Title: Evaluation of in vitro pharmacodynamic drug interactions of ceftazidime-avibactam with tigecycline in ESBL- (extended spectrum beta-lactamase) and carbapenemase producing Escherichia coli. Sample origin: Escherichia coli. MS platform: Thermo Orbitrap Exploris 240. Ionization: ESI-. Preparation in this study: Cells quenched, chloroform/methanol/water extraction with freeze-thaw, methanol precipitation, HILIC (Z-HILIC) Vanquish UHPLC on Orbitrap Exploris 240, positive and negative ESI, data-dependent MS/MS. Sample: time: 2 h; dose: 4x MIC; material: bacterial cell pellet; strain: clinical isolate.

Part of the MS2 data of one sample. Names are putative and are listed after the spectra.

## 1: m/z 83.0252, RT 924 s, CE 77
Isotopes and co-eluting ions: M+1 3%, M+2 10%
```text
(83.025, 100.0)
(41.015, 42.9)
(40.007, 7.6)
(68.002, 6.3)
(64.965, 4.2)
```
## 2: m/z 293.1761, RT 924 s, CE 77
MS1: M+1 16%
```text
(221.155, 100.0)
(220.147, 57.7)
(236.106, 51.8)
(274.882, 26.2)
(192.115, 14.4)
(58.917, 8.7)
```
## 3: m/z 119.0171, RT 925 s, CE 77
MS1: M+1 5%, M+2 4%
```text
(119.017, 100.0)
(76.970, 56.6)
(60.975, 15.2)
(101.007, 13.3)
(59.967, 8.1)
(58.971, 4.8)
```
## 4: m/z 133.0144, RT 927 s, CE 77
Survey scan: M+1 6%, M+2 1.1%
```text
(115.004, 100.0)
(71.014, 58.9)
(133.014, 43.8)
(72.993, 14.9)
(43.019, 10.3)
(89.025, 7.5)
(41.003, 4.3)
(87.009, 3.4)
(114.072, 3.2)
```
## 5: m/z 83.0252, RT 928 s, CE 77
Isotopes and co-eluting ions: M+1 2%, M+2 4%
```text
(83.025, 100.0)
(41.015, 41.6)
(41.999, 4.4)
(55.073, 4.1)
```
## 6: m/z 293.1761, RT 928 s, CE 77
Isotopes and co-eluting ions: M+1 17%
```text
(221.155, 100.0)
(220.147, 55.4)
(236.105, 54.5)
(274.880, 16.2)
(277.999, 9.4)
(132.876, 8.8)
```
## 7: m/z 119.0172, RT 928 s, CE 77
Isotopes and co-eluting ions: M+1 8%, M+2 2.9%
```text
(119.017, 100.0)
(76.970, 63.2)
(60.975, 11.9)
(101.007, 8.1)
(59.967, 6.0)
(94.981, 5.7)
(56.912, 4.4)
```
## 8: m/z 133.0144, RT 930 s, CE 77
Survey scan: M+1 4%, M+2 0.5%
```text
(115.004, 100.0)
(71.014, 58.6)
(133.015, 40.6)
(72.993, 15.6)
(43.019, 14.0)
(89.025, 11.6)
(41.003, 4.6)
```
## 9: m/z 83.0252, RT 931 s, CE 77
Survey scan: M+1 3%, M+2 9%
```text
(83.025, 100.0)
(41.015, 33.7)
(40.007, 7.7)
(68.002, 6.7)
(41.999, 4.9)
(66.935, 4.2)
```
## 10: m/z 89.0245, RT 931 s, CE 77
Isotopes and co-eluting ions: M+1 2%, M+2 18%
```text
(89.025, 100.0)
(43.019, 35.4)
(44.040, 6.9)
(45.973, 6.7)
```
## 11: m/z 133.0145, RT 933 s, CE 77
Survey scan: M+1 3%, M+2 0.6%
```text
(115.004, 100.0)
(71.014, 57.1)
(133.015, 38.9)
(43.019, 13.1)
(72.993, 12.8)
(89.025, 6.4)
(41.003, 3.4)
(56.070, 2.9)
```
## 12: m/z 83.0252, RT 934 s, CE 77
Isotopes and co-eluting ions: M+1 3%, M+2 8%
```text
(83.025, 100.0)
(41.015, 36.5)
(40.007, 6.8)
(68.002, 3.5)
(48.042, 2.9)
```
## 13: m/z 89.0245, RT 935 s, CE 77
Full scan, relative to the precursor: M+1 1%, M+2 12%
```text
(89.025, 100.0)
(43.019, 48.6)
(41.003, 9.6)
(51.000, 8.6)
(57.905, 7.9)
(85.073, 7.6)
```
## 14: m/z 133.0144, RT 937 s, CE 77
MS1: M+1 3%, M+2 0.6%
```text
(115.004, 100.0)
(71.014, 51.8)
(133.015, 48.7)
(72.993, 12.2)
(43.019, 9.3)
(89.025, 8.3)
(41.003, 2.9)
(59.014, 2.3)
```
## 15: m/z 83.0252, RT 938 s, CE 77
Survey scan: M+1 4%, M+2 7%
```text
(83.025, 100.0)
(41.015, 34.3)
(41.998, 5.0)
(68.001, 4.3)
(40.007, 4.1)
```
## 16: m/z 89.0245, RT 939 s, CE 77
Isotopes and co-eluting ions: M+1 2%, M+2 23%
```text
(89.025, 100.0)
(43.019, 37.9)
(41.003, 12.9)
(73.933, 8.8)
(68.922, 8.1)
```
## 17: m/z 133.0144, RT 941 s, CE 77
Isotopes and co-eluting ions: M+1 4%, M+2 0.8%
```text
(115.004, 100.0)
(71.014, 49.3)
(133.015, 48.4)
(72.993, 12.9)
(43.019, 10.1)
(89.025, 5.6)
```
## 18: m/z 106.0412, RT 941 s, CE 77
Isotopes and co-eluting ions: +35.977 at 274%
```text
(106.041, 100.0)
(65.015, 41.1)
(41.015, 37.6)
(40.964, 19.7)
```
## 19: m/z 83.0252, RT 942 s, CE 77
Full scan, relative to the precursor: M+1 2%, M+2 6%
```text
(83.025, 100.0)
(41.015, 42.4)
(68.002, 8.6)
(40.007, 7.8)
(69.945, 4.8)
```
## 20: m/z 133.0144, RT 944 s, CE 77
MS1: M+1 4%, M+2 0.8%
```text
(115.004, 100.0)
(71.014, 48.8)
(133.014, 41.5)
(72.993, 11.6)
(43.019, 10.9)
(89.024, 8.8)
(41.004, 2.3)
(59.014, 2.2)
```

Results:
1 (83.0252): Ion C3H3N2O-, likely [M-H]- of C3H4N2O; structure open.
Assigned peaks: 83.025 C3H3N2O- (precursor) | 68.002 C2N2O-•
Candidates for C3H4N2O [M-H]-, with the chance of each: 0.43 N-cyanoacetamide, CC(=O)NC#N | 0.57 other
2 (293.1761): The ion is best explained as C17H25O4-.
Assigned peaks: 236.106 C13H16O4-• | 221.155 C14H21O2- (C3H4O2 lost) | 220.147 C14H20O2-• | 192.115 C12H16O2-•
3 (119.0171): Ion formula probably C4H7O2S-. Likely class: Sulfonyls. (p = 0.51).
Assigned peaks: 119.017 C4H7O2S- (precursor) | 101.007 C4H5OS- (H2O lost) | 76.970 CHO2S- (C3H6 lost) | 60.975 CHOS- (C3H6O lost)
4 (133.0144): C4H6O5, seen as [M-H]-. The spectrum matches Malic acid, O=C(O)CC(O)C(=O)O (MSI level 2). Belongs to Hydroxy acids and derivatives.
Assigned peaks: 133.014 C4H5O5- (precursor) | 115.004 C4H3O4- (H2O lost) | 89.025 C3H5O3- (CO2 lost) | 87.009 C3H3O3- (CH2O2 lost) | 72.993 C2HO3- (C2H4O2 lost) | 71.014 C3H3O2- (CH2O3 lost) | 43.019 C2H3O- (C2H2O4 lost) | 41.003 C2HO- (C2H4O4 lost)
5 (83.0252): Ion formula C3H3N2O-; adduct and structure open.
Assigned peaks: 83.025 C3H3N2O- (precursor) | 41.999 CNO- (C2H3N lost)
Candidates for C3H4N2O [M-H]-, with the chance of each: 0.28 1,3-Dihydroimidazol-2-one, O=c1[nH]cc[nH]1 | 0.05 Cyanoacetamide, N#CCC(N)=O | 0.04 4H-1,3-oxazol-5-imine, N=C1CN=CO1 | 0.63 other
6 (293.1761): Formula only (level 4): ion C17H25O4-; adduct uncertain.
Assigned peaks: 236.105 C13H16O4-• | 221.155 C14H21O2- (C3H4O2 lost) | 220.147 C14H20O2-•
7 (119.0172): Ion formula probably C4H7O2S-.
Assigned peaks: 119.017 C4H7O2S- (precursor) | 101.007 C4H5OS- (H2O lost) | 76.970 CHO2S- (C3H6 lost) | 60.975 CHOS- (C3H6O lost)
8 (133.0144): Neutral formula C4H6O5 ([M-H]-); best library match Malic acid, SMILES O=C(O)CC(O)C(=O)O. (Organic acids and derivatives > Hydroxy acids and derivatives).
Assigned peaks: 133.015 C4H5O5- (precursor) | 115.004 C4H3O4- (H2O lost) | 89.025 C3H5O3- (CO2 lost) | 72.993 C2HO3- (C2H4O2 lost) | 71.014 C3H3O2- (CH2O3 lost) | 43.019 C2H3O- (C2H2O4 lost) | 41.003 C2HO- (C2H4O4 lost)
9 (83.0252): Ion C3H3N2O-, likely [M-H]- of C3H4N2O; structure open. (p = 0.98).
Assigned peaks: 83.025 C3H3N2O- (precursor) | 68.002 C2N2O-• | 41.999 CNO- (C2H3N lost)
Candidates for C3H4N2O [M-H]-, with the chance of each: 0.43 N-cyanoacetamide, CC(=O)NC#N | 0.57 other
10 (89.0245): Ion formula C3H5O3-; adduct and structure open. (p = 1.00).
Assigned peaks: 89.025 C3H5O3- (precursor) | 43.019 C2H3O- (CH2O2 lost)
11 (133.0145): C4H6O5, seen as [M-H]-. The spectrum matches Malic acid, O=C(O)CC(O)C(=O)O (MSI level 2).
Assigned peaks: 133.015 C4H5O5- (precursor) | 115.004 C4H3O4- (H2O lost) | 89.025 C3H5O3- (CO2 lost) | 72.993 C2HO3- (C2H4O2 lost) | 71.014 C3H3O2- (CH2O3 lost) | 43.019 C2H3O- (C2H2O4 lost) | 41.003 C2HO- (C2H4O4 lost)
12 (83.0252): Ion C3H3N2O-, likely [M-H]- of C3H4N2O; structure open.
Candidates for C3H4N2O [M-H]-, with the chance of each: 0.43 N-cyanoacetamide, CC(=O)NC#N | 0.57 other
13 (89.0245): Ion formula C3H5O3-; adduct and structure open.
Assigned peaks: 89.025 C3H5O3- (precursor) | 43.019 C2H3O- (CH2O2 lost) | 41.003 C2HO- (CH4O2 lost)
14 (133.0144): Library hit: Malic acid; C4H6O5; [M-H]-; O=C(O)CC(O)C(=O)O.
Assigned peaks: 133.015 C4H5O5- (precursor) | 115.004 C4H3O4- (H2O lost) | 89.025 C3H5O3- (CO2 lost) | 72.993 C2HO3- (C2H4O2 lost) | 71.014 C3H3O2- (CH2O3 lost) | 59.014 C2H3O2- acetate or sugar cross-ring ion | 43.019 C2H3O- (C2H2O4 lost) | 41.003 C2HO- (C2H4O4 lost)
15 (83.0252): Ion C3H3N2O-, likely [M-H]- of C3H4N2O; structure open. (p = 0.98).
Assigned peaks: 83.025 C3H3N2O- (precursor) | 68.001 C2N2O-• | 41.998 CNO- (C2H3N lost)
Candidates for C3H4N2O [M-H]-, with the chance of each: 0.43 N-cyanoacetamide, CC(=O)NC#N | 0.57 other
16 (89.0245): Ion formula C3H5O3-; adduct and structure open. (p = 1.00).
Assigned peaks: 89.025 C3H5O3- (precursor) | 43.019 C2H3O- (CH2O2 lost) | 41.003 C2HO- (CH4O2 lost)
17 (133.0144): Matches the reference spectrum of Malic acid. Formula C4H6O5, ion [M-H]-, structure C(=O)(O)CC(O)C(=O)O.
Assigned peaks: 133.015 C4H5O5- (precursor) | 115.004 C4H3O4- (H2O lost) | 89.025 C3H5O3- (CO2 lost) | 72.993 C2HO3- (C2H4O2 lost) | 71.014 C3H3O2- (CH2O3 lost) | 43.019 C2H3O- (C2H2O4 lost)
18 (106.0412): Ion C5H4N3-, likely [M-H]- of C5H5N3; structure open.
Assigned peaks: 106.041 C5H4N3- (precursor) | 65.015 C3HN2- (C2H3N lost)
Candidates for C5H5N3 [M-H]-, with the chance of each: 0.07 5-methyl-1H-pyrazole-3-carbonitrile, Cc1cc(C#N)n[nH]1 | 0.07 5-methyl-1H-imidazole-4-carbonitrile, Cc1[nH]cnc1C#N | 0.04 5-methyl-1H-pyrazole-4-carbonitrile, Cc1[nH]ncc1C#N | 0.04 2-(1-aminoethylidene)propanedinitrile, CC(N)=C(C#N)C#N | 0.78 other
19 (83.0252): Ion C3H3N2O-, likely [M-H]- of C3H4N2O; structure open. (p = 0.99).
Assigned peaks: 83.025 C3H3N2O- (precursor) | 68.002 C2N2O-•
Candidates for C3H4N2O [M-H]-, with the chance of each: 0.43 N-cyanoacetamide, CC(=O)NC#N | 0.57 other
20 (133.0144): C4H6O5, seen as [M-H]-. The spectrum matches Malic acid, O=C(O)CC(O)C(=O)O (MSI level 2).
Assigned peaks: 133.014 C4H5O5- (precursor) | 115.004 C4H3O4- (H2O lost) | 89.024 C3H5O3- (CO2 lost) | 72.993 C2HO3- (C2H4O2 lost) | 71.014 C3H3O2- (CH2O3 lost) | 59.014 C2H3O2- acetate or sugar cross-ring ion | 43.019 C2H3O- (C2H2O4 lost) | 41.004 C2HO- (C2H4O4 lost)
